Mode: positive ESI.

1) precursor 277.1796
strong (>30%): 137.0602 [C8H9O2+ loss of C9H16O] 107.0864 [C8H11+ loss of C9H14O3] 81.0707 [C6H9+ loss of C11H16O3] 93.0706 [C7H9+ loss of C10H16O3]
medium (5-30%): 277.1805 [precursor] 135.1172 [C10H15+ loss of C7H10O3] 121.1017 67.0553 [C5H7+] 109.1017 [C8H13+ loss of C9H12O3] 133.1015 79.0552 [C6H7+ loss of C11H18O3] 161.1334 [C12H17+ loss of C5H8O3] 119.0862 [C9H11+ loss of C8H14O3] 105.0708 [C8H9+ loss of C9H16O3] 137.0965 [C9H13O+ loss of C8H12O2] 149.1329 [C11H17+ loss of C6H8O3] 69.0708 [C5H9+] 109.0656 [C7H9O+ loss of C10H16O2]
Result: Ion formula C17H25O3+; adduct and structure open. Confidence 1.00. RT 3.4 min.

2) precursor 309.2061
strong (>30%): 113.0601 [C6H9O2+ loss of C12H20O2] 291.1957
medium (5-30%): 85.0656 [C5H9O+] 95.0497 [C6H7O+] 109.0652 [C7H9O+] 135.0806 [C9H11O+ loss of C9H18O3] 57.0345 [C3H5O+] 273.1841 67.0552 [C5H7+] 81.0707 [C6H9+] 217.1590 [C15H21O+ loss of C3H8O3] 107.0858 [C8H11+] 93.0704 [C7H9+] 309.2073 [precursor] 131.0857 [C10H11+ loss of C8H18O4] 95.0861 [C7H11+]
weak (<5%): 119.0861 [C9H11+ loss of C9H18O4] 145.1014 [C11H13+ loss of C7H16O4]
Result: Ion formula C18H29O4+; adduct and structure open. Confidence 0.97. RT 3.7 min.
Candidates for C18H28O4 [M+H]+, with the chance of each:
  11% 9-L1-PhytoP (LMFA02030005), CCC1=C(C=CC(O)CCCCCCCC(=O)O)CCC1=O
  89% none of these

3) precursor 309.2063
strong (>30%): 113.0602 [C6H9O2+ loss of C12H20O2] 291.1953 95.0499 [C6H7O+] 109.0653 [C7H9O+] 85.0656 [C5H9O+] 135.0805 [C9H11O+ loss of C9H18O3]
medium (5-30%): 57.0344 [C3H5O+] 81.0707 [C6H9+] 93.0707 [C7H9+] 273.1850 67.0551 [C5H7+] 91.0549 [C7H7+] 217.1587 79.0552 [C6H7+] 107.0862 [C8H11+] 95.0861 [C7H11+] 119.0860 [C9H11+ loss of C9H18O4] 121.1014
Result: Ion formula C18H29O4+; adduct and structure open. Confidence 0.97. RT 3.4 min.
Candidates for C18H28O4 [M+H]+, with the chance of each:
  11% 9-L1-PhytoP (LMFA02030005), CCC1=C(C=CC(O)CCCCCCCC(=O)O)CCC1=O
  89% none of these

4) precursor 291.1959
strong (>30%): 291.1955 [precursor] 135.0807 [C9H11O+ loss of C9H16O2] 109.0653 [C7H9O+ loss of C11H18O2] 273.1857 [C18H25O2+ loss of H2O] 93.0705 [C7H9+ loss of C11H18O3] 81.0707 [C6H9+] 79.0550 [C6H7+] 107.0861 [C8H11+ loss of C10H16O3] 131.0859 [C10H11+ loss of C8H16O3]
medium (5-30%): 95.0499 [C6H7O+ loss of C12H20O2] 105.0704 [C8H9+ loss of C10H18O3] 67.0552 [C5H7+] 119.0858 [C9H11+ loss of C9H16O3] 91.0550 [C7H7+] 107.0497 [C7H7O+ loss of C11H20O2] 217.1588 145.1014 [C11H13+ loss of C7H14O3] 95.0862 [C7H11+ loss of C11H16O3]
Result: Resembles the [M+H-H2O]+ spectrum of FA 18:3;O2 (m/z 293.2111); the precursor differs by -H2. (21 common, 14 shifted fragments) That gives C18H27O3+. The formula is firmer than the structure. May be an in-source fragment of scan 3. RT 3.4 min.

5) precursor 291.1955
strong (>30%): 291.1955 [precursor] 273.1852 [C18H25O2+ loss of H2O] 135.0807 [C9H11O+ loss of C9H16O2] 119.0860 [C9H11+ loss of C9H16O3] 81.0708 [C6H9+] 79.0551 [C6H7+] 105.0704 [C8H9+ loss of C10H18O3] 131.0858 [C10H11+ loss of C8H16O3] 93.0706 [C7H9+ loss of C11H18O3]
medium (5-30%): 145.1014 [C11H13+ loss of C7H14O3] 147.0806 [C10H11O+ loss of C8H16O2] 67.0552 [C5H7+] 117.0703 [C9H9+ loss of C9H18O3] 91.0550 [C7H7+] 107.0862 [C8H11+ loss of C10H16O3] 95.0863 [C7H11+ loss of C11H16O3] 109.0655 [C7H9O+ loss of C11H18O2] 143.0855 [C11H11+ loss of C7H16O3]
Result: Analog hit: FA 18:3;O2 | [M+H-H2O]+ | delta -2.0157 | -H2. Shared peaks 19, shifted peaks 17. Ion formula C18H27O3+. Treat the relationship as a lead only. RT 3.2 min.

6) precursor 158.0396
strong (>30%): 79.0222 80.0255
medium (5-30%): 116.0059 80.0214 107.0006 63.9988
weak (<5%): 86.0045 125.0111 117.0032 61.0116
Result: Unassigned. RT 0.5 min.

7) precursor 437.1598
strong (>30%): 283.0604 [C16H11O5+ loss of C9H14O2] 437.1600 [precursor] 295.0600 361.1071 337.0705 419.1494 [C25H23O6+ loss of H2O] 401.1390 [C25H21O5+ loss of 2 H2O]
medium (5-30%): 311.0555 [C17H11O6+ loss of C8H14O] 377.1379 321.0752 107.0860 [C8H11+] 297.0762 [C17H13O5+ loss of C8H12O2] 313.0712 [C17H13O6+ loss of C8H12O] 271.0605 [C15H11O5+ loss of C10H14O2] 378.9876 379.0303 309.0758
weak (<5%): 125.0964 [C8H13O+]
Result: Ion formula C25H25O7+; adduct and structure open. Confidence 0.98. RT 3.2 min.

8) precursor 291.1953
strong (>30%): 291.1953 [precursor] 151.0756 [C9H11O2+ loss of C9H16O] 273.1842 207.1379 [C13H19O2+ loss of C5H8O] 145.1013 [C11H13+ loss of C7H14O3] 109.0650 [C7H9O+ loss of C11H18O2]
medium (5-30%): 107.0860 [C8H11+ loss of C10H16O3] 93.0703 [C7H9+ loss of C11H18O3] 95.0863 [C7H11+ loss of C11H16O3] 233.1539 [C15H21O2+ loss of C3H6O] 123.0809 [C8H11O+ loss of C10H16O2] 161.0958 [C11H13O+ loss of C7H14O2] 105.0704 [C8H9+ loss of C10H18O3] 131.0857 [C10H11+ loss of C8H16O3] 119.0860 [C9H11+ loss of C9H16O3] 175.1124 [C12H15O+ loss of C6H12O2] 81.0705 [C6H9+] 189.1276 [C13H17O+ loss of C5H10O2]
Result: Ion formula C18H27O3+; adduct and structure open. Confidence 1.00. RT 3.0 min.

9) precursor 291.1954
strong (>30%): 135.0807 [C9H11O+ loss of C9H16O2] 291.1952 [precursor] 109.0654 [C7H9O+ loss of C11H18O2] 273.1855 [C18H25O2+ loss of H2O] 107.0862 [C8H11+ loss of C10H16O3]
medium (5-30%): 91.0549 [C7H7+] 93.0705 [C7H9+ loss of C11H18O3] 67.0551 [C5H7+] 81.0707 [C6H9+] 131.0858 [C10H11+ loss of C8H16O3] 105.0703 [C8H9+ loss of C10H18O3] 57.0345 [C3H5O+] 79.0549 [C6H7+] 119.0853 [C9H11+ loss of C9H16O3] 95.0863 [C7H11+ loss of C11H16O3] 217.1582 145.1013 [C11H13+ loss of C7H14O3] 95.0500 [C6H7O+ loss of C12H20O2]
Result: Ion formula C18H27O3+; adduct and structure open. Confidence 1.00. RT 3.7 min.

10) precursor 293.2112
strong (>30%): 111.0809 [C7H11O+ loss of C11H18O2] 55.0189 [C3H3O+] 95.0862 [C7H11+ loss of C11H18O3]
medium (5-30%): 137.0962 [C9H13O+ loss of C9H16O2] 275.2005 293.2110 [precursor] 67.0552 [C5H7+] 119.0861 [C9H11+ loss of C9H18O3] 109.1016 [C8H13+ loss of C10H16O3] 93.0706 [C7H9+] 163.1118 [C11H15O+ loss of C7H14O2] 81.0706 [C6H9+] 95.0498 [C6H7O+ loss of C12H22O2] 83.0864 [C6H11+] 55.0552 [C4H7+] 79.0551 [C6H7+] 151.1118 [C10H15O+ loss of C8H14O2] 155.1066 [C9H15O2+ loss of C9H14O]
Result: Ion formula C18H29O3+; adduct and structure open. Confidence 1.00. RT 3.7 min.

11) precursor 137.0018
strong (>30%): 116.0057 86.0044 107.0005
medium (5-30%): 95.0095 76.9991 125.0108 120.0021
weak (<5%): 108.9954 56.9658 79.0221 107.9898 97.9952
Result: No confident match or formula. RT 1.5 min.

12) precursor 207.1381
strong (>30%): 99.0446 [C5H7O2+ loss of C8H12] 149.0963 [C10H13O+ loss of C3H6O]
medium (5-30%): 71.0500 [C4H7O+ loss of C9H12O] 207.1384 [precursor] 147.1171 [C11H15+ loss of C2H4O2] 131.0858 [C10H11+ loss of C3H8O2] 189.1274 [C13H17O+ loss of H2O]
weak (<5%): 109.0655 [C7H9O+ loss of C6H10O] 105.0705 171.1171 107.0860 119.0859 69.0344 151.0757 147.0807 93.0705 121.1015 91.0549
Result: Ion formula C13H19O2+; adduct and structure open. Confidence 0.99. RT 2.1 min.

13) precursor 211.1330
strong (>30%): 81.0343 [C5H5O+ loss of C7H14O2] 193.1225 [C12H17O2+ loss of H2O] 83.0498 [C5H7O+ loss of C7H12O2] 83.0862 [C6H11+ loss of C6H8O3] 81.0707 [C6H9+ loss of C6H10O3] 95.0499 [C6H7O+ loss of C6H12O2] 211.1328 [precursor] 91.0548 [C7H7+ loss of C5H12O3] 67.0552 [C5H7+ loss of C7H12O3] 175.1119 [C12H15O+ loss of 2 H2O]
medium (5-30%): 79.0550 [C6H7+ loss of C6H12O3] 119.0858 [C9H11+ loss of C3H8O3] 157.1013 [C12H13+ loss of 3 H2O] 93.0708 [C7H9+ loss of C5H10O3] 105.0703 [C8H9+ loss of C4H10O3] 147.1174 [C11H15+ loss of CH2O2 + H2O] 55.0552 [C4H7+ loss of C8H12O3] 133.1015
Result: Ion formula C12H19O3+; adduct and structure open. Confidence 1.00. RT 3.1 min.

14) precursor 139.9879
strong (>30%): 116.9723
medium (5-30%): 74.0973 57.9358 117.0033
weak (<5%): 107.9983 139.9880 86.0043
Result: Not annotated. RT 3.2 min.

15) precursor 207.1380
strong (>30%): 99.0447 [C5H7O2+ loss of C8H12] 149.0962 [C10H13O+ loss of C3H6O]
medium (5-30%): 71.0501 [C4H7O+ loss of C9H12O] 207.1380 [precursor] 147.1171 [C11H15+ loss of C2H4O2] 189.1277 [C13H17O+ loss of H2O] 131.0859 [C10H11+ loss of C3H8O2] 107.0861 [C8H11+ loss of C5H8O2] 133.1017 119.0857 [C9H11+ loss of C4H8O2] 115.9648 183.9691 109.0655 [C7H9O+ loss of C6H10O] 105.0703 [C8H9+ loss of C5H10O2]
weak (<5%): 171.1171 [C13H15+ loss of 2 H2O] 79.0548 [C6H7+ loss of C7H12O2] 91.0548 [C7H7+ loss of C6H12O2] 81.0705 [C6H9+ loss of C7H10O2]
Result: Ion formula C13H19O2+; adduct and structure open. Confidence 0.99. RT 2.4 min.

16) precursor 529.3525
strong (>30%): 529.3564 [precursor]
medium (5-30%): 121.1015 511.3374 109.1015 [C8H13+] 183.0810 [C13H11O+] 378.9698 379.0107 81.0706 [C6H9+] 107.0860 [C8H11+] 119.0853 [C9H11+] 493.3340 [C32H45O4+ loss of 2 H2O] 93.0707 [C7H9+] 69.0707 [C5H9+] 67.0551 [C5H7+] 134.0891 135.1165 [C10H15+] 171.1165 99.0802 [C6H11O+]
Result: Ion formula C32H49O6+; adduct and structure open. Confidence 0.93. RT 3.8 min.

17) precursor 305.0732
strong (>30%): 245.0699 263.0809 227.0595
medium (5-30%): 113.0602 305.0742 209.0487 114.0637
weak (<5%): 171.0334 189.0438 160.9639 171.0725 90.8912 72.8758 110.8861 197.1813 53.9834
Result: No annotation. RT 1.9 min.

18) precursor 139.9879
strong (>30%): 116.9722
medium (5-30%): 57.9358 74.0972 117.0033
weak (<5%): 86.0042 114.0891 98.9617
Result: No confident match or formula. RT 3.4 min.

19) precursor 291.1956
strong (>30%): 291.1951 [precursor] 81.0706 [C6H9+] 273.1847 69.0343 [C4H5O+] 93.0706 [C7H9+ loss of C11H18O3] 105.0704 [C8H9+ loss of C10H18O3] 109.0652 [C7H9O+ loss of C11H18O2] 109.1018 [C8H13+ loss of C10H14O3] 79.0549 [C6H7+] 145.1010 [C11H13+ loss of C7H14O3] 91.0550 [C7H7+] 67.0552 [C5H7+] 131.0856 [C10H11+ loss of C8H16O3] 95.0862 [C7H11+ loss of C11H16O3] 107.0860 [C8H11+ loss of C10H16O3] 95.0497 [C6H7O+ loss of C12H20O2]
medium (5-30%): 119.0860 [C9H11+ loss of C9H16O3] 135.0806 [C9H11O+ loss of C9H16O2]
Result: Ion formula C18H27O3+; adduct and structure open. Confidence 1.00. RT 3.5 min.

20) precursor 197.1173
strong (>30%): 179.1068 [C11H15O2+ loss of H2O] 197.1174 [precursor] 135.1171 [C10H15+ loss of CH2O3] 133.1013 107.0860 [C8H11+ loss of C3H6O3]
medium (5-30%): 161.0962 [C11H13O+ loss of 2 H2O] 134.9563 150.9514 152.9677 93.0705 [C7H9+ loss of C4H8O3] 105.0703 [C8H9+ loss of C3H8O3] 151.1120 [C10H15O+ loss of CH2O2] 90.9482 168.9618 79.0219 119.0856 [C9H11+ loss of C2H6O3] 91.0547 [C7H7+ loss of C4H10O3] 137.0961 [C9H13O+ loss of C2H4O2]
Result: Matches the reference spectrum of Loliolide. Formula C11H16O3, ion [M+H]+, structure CC1(C)CC(O)CC2(C)OC(=O)C=C12. (Benzofurans). RT 1.6 min.

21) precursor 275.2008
strong (>30%): 275.2010 [precursor] 105.0705 [C8H9+ loss of C10H18O2] 147.1169 [C11H15+ loss of C7H12O2] 119.0860 [C9H11+ loss of C9H16O2]
medium (5-30%): 133.1014 91.0548 [C7H7+ loss of C11H20O2] 93.0705 [C7H9+ loss of C11H18O2] 81.0706 [C6H9+ loss of C12H18O2] 107.0861 [C8H11+ loss of C10H16O2] 145.1014 [C11H13+ loss of C7H14O2] 95.0862 [C7H11+ loss of C11H16O2] 109.1019 [C8H13+ loss of C10H14O2] 131.0859 [C10H11+ loss of C8H16O2] 159.1177 [C12H15+ loss of C6H12O2] 69.0708 [C5H9+] 149.0966 [C10H13O+ loss of C8H14O] 157.1013 [C12H13+ loss of C6H14O2] 257.1896
Result: Ion formula C18H27O2+; adduct and structure open. Class: Fatty Acyls. Confidence 1.00. RT 3.7 min.

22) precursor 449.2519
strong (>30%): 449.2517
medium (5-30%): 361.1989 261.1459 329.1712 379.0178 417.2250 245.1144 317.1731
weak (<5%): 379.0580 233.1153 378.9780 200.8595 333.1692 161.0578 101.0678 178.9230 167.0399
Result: Not annotated. RT 2.9 min.

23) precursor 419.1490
strong (>30%): 419.1498 [precursor] 271.0605 [C15H11O5+ loss of C10H12O]
medium (5-30%): 283.0607 [C16H11O5+ loss of C9H12O]
weak (<5%): 391.1537 401.1389 [C25H21O5+ loss of H2O] 322.0845 149.0963 [C10H13O+] 93.0706 321.0743 121.1018 259.0616 109.1018 119.0860 377.1002 95.0863 341.2487 123.0812 153.0177
Result: Ion formula C25H23O6+; adduct and structure open. Confidence 0.97. RT 3.7 min.

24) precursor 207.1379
strong (>30%): 99.0446 [C5H7O2+ loss of C8H12] 149.0962 [C10H13O+ loss of C3H6O]
medium (5-30%): 71.0500 [C4H7O+ loss of C9H12O] 207.1377 [precursor] 147.1172 [C11H15+ loss of C2H4O2] 131.0858 [C10H11+ loss of C3H8O2] 189.1272 119.0857 [C9H11+ loss of C4H8O2]
weak (<5%): 93.0704 [C7H9+ loss of C6H10O2] 105.0702 [C8H9+ loss of C5H10O2] 171.1169 [C13H15+ loss of 2 H2O] 107.0857 91.0547 133.1014 121.1015 109.0652 69.0342
Result: Ion formula C13H19O2+; adduct and structure open. Confidence 0.99. RT 2.2 min.

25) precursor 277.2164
strong (>30%): 93.0706 [C7H9+ loss of C11H20O2] 277.2160 [precursor] 79.0551 [C6H7+ loss of C12H22O2] 107.0861 [C8H11+ loss of C10H18O2] 81.0705 [C6H9+ loss of C12H20O2] 121.1016 105.0703 [C8H9+ loss of C10H20O2] 119.0860 [C9H11+ loss of C9H18O2] 135.1171 [C10H15+ loss of C8H14O2] 91.0548 [C7H7+ loss of C11H22O2] 147.1169 [C11H15+ loss of C7H14O2]
medium (5-30%): 133.1014 67.0550 [C5H7+] 69.0706 [C5H9+] 95.0861 [C7H11+ loss of C11H18O2] 149.1328 [C11H17+ loss of C7H12O2] 109.1012 [C8H13+ loss of C10H16O2] 55.0552 [C4H7+]
Result: Ion formula C18H29O2+; adduct and structure open. Confidence 1.00. RT 3.7 min.

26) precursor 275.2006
strong (>30%): 275.2007 [precursor]
medium (5-30%): 105.0702 [C8H9+ loss of C10H18O2] 95.0861 [C7H11+ loss of C11H16O2] 119.0858 [C9H11+ loss of C9H16O2] 133.1011 91.0548 [C7H7+ loss of C11H20O2] 81.0704 [C6H9+ loss of C12H18O2] 159.1169 [C12H15+ loss of C6H12O2] 145.1012 [C11H13+ loss of C7H14O2] 257.1901 147.1168 [C11H15+ loss of C7H12O2] 107.0859 [C8H11+ loss of C10H16O2] 93.0706 [C7H9+ loss of C11H18O2] 175.1116 [C12H15O+ loss of C6H12O] 71.0863 [C5H11+] 131.0858 [C10H11+ loss of C8H16O2] 67.0550 [C5H7+] 107.0495 [C7H7O+ loss of C11H20O]
Result: Ion formula C18H27O2+; adduct and structure open. Class: Fatty Acyls. Confidence 1.00. RT 3.6 min.

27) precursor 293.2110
strong (>30%): 151.1119 [C10H15O+ loss of C8H14O2] 293.2114 [precursor] 275.2005 177.1276 [C12H17O+ loss of C6H12O2] 71.0864 [C5H11+] 99.0810 [C6H11O+ loss of C12H18O2] 161.0961 [C11H13O+ loss of C7H16O2] 93.0705 [C7H9+] 95.0861 [C7H11+ loss of C11H18O3] 163.1118 [C11H15O+ loss of C7H14O2] 67.0551 [C5H7+] 95.0498 [C6H7O+ loss of C12H22O2] 81.0705 [C6H9+]
medium (5-30%): 107.0497 [C7H7O+ loss of C11H22O2] 91.0549 [C7H7+] 79.0549 [C6H7+] 69.0708 [C5H9+] 133.1012
Result: Ion formula C18H29O3+; adduct and structure open. Confidence 1.00. RT 3.6 min.

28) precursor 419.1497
strong (>30%): 419.1499 [precursor] 271.0606 [C15H11O5+ loss of C10H12O]
medium (5-30%): 283.0607 [C16H11O5+ loss of C9H12O]
weak (<5%): 391.1547 [C24H23O5+ loss of CO] 322.0847 401.1400 [C25H21O5+ loss of H2O] 377.1017 215.0710 [C13H11O3+] 149.0967 [C10H13O+] 153.0187 259.0609 121.1015 243.0658 349.1083 241.0501 297.0766 283.0948 301.1074
Result: Ion formula C25H23O6+; adduct and structure open. Confidence 0.97. RT 3.7 min.

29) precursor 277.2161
strong (>30%): 277.2165 [precursor] 93.0706 [C7H9+ loss of C11H20O2] 79.0551 [C6H7+ loss of C12H22O2] 107.0862 [C8H11+ loss of C10H18O2] 81.0706 [C6H9+ loss of C12H20O2] 135.1170 [C10H15+ loss of C8H14O2] 121.1015 67.0552 [C5H7+] 105.0704 [C8H9+ loss of C10H20O2]
medium (5-30%): 133.1017 95.0863 [C7H11+ loss of C11H18O2] 147.1172 [C11H15+ loss of C7H14O2] 161.1330 [C12H17+ loss of C6H12O2] 149.1325 [C11H17+ loss of C7H12O2] 145.1015 [C11H13+ loss of C7H16O2] 55.0551 [C4H7+] 91.0549 [C7H7+ loss of C11H22O2] 109.1015 [C8H13+ loss of C10H16O2]
Result: Ion formula C18H29O2+; adduct and structure open. Confidence 1.00. RT 3.8 min.

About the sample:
Sample origin: Ficus racemosa
Mass spectrometer: Q Exactive
Preparation in this study: Leaves extracted with 100% ethyl acetate, C18 solid phase extraction, reverse phase C18 LC-MS on Q Exactive, positive electrospray ionization.
Sample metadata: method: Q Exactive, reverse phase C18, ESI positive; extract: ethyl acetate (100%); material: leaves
Data set: sdiv ecometabolomics toydataset
